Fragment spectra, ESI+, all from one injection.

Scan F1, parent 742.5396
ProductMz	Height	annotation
95.0858	11	C7H11+
97.1014	4	C7H13+
109.1015	6	C8H13+
121.1015	4	C9H13+
123.1172	5	C9H15+
135.1173	5	C10H15+
149.1330	4
184.0739	80	C5H15NO4P+
263.2378	7	C18H31O+
265.2534	9	C18H33O+
306.2797	4	C20H36NO+
337.2750	4
339.2910	3
601.5210	100	C39H69O4+
Assignment: Ion formula C41H77NO8P+; adduct and structure open. It comes off at 19.7 min.

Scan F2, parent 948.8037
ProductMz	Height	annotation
293.2188	3
311.1733	4
339.2910	4	C21H39O3+
603.5460	100
649.5023	25
913.7849	2
931.7802	33	C61H103O6+ (loss of NH3)
Assignment: Ion formula C61H106NO6+; adduct and structure open. Class: Glycerolipids. It comes off at 27.5 min.

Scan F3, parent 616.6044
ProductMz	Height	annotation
236.2380	2
238.2536	12	C16H32N+
250.2538	100	C17H32N+
252.2694	9	C17H34N+
264.2695	76	C18H34N+
268.2644	20	C17H34NO+
282.2800	15	C18H36NO+
598.5944	2
Assignment: Lipid: Cer 41:2;O2 (C41H79NO3, [M+H-H2O]+). It comes off at 24.2 min.

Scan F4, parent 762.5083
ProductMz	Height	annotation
91.0545	9	C7H7+
93.0701	12	C7H9+
95.0858	15	C7H11+
105.0700	8	C8H9+
109.1013	8	C8H13+
117.0701	8	C9H9+
121.1014	13	C9H13+
131.0859	12	C10H11+
135.1173	13	C10H15+
184.0738	72	C5H15NO4P+
237.2227	12	C16H29O+
311.2596	10	C19H35O3+
354.2799	8	C24H36NO+
621.4890	100	C41H65O4+
Assignment: Ion formula C43H73NO8P+; adduct and structure open. Class: Glycerophospholipids. It comes off at 17.0 min.

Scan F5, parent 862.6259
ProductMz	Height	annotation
184.0743	4
207.9992	5
252.2691	16	C17H34N+
264.2692	100	C18H34N+
282.2792	14	C18H36NO+
323.9832	2
490.5013	2	C33H64NO+
502.5023	5
504.5197	2
520.5093	10	C34H66NO2+
Assignment: C46H87NO13, [M+H]+: Hex2Cer 18:1;O2/16:0 or an isomer (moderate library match). Double-bond positions are not determined. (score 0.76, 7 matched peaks). It comes off at 18.5 min.

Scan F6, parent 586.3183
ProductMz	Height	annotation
133.0659	8	C9H9O+
135.0808	100	C9H11O+
138.0961	5
173.0968	9	C12H13O+
177.8251	5
228.2219	5
266.9599	5
285.1488	52	C18H21O3+
321.7459	5
325.1808	37	C21H25O3+
419.2275	6
420.1328	5
514.6964	5
569.2912	49	C36H41O6+ (loss of NH3)
Assignment: Ion formula C36H44NO6+; adduct and structure open. It comes off at 5.4 min.

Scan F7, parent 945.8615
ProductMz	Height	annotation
603.5471	21	C38H71N2O3+
604.6414	37	C41H82NO+
617.6084	12
618.6310	39
631.7195	24
632.5847	53	C37H78NO6+
645.6912	30	C45H89O+
646.6148	100	C42H80NO3+
660.6458	14
661.7377	11	C45H93N2+
662.6872	17
674.6512	12
885.7942	11	C57H105O6+ (loss of C2H8N2)
928.8136	54
Assignment: Ion formula C59H113N2O6+; adduct and structure open. This ion alone may not settle the call. It comes off at 28.8 min.

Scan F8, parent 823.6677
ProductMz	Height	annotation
146.9823	30	C2H5NaO4P+
600.6102	3
618.6130	3
640.6026	100
641.6053	14
764.5931	46	C43H84NNaO6P+ (loss of C3H9N)
765.5925	9	C42H83N2NaO6P+ (loss of C4H10)
823.6641	4	precursor
Assignment: Likely formula C46H93N2O6P ([M+Na]+, ion C46H93N2NaO6P+). Class: Sphingolipids. It comes off at 24.0 min.

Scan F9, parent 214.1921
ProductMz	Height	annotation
100.1123	16	C6H14N+
115.0869	61	C5H11N2O+ (loss of C6H13N)
115.1111	5
117.8559	5
197.1653	31	C11H21N2O+ (loss of NH3)
214.1925	100	precursor
Assignment: Formula only (level 4): C11H23N3O, [M+H]+. It comes off at 3.0 min.

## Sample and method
Species: Homo sapiens
Mass spectrometer: LTQ Orbitrap Velos
Material: cells
Time: 48 h
Strain: HEK293T
Title: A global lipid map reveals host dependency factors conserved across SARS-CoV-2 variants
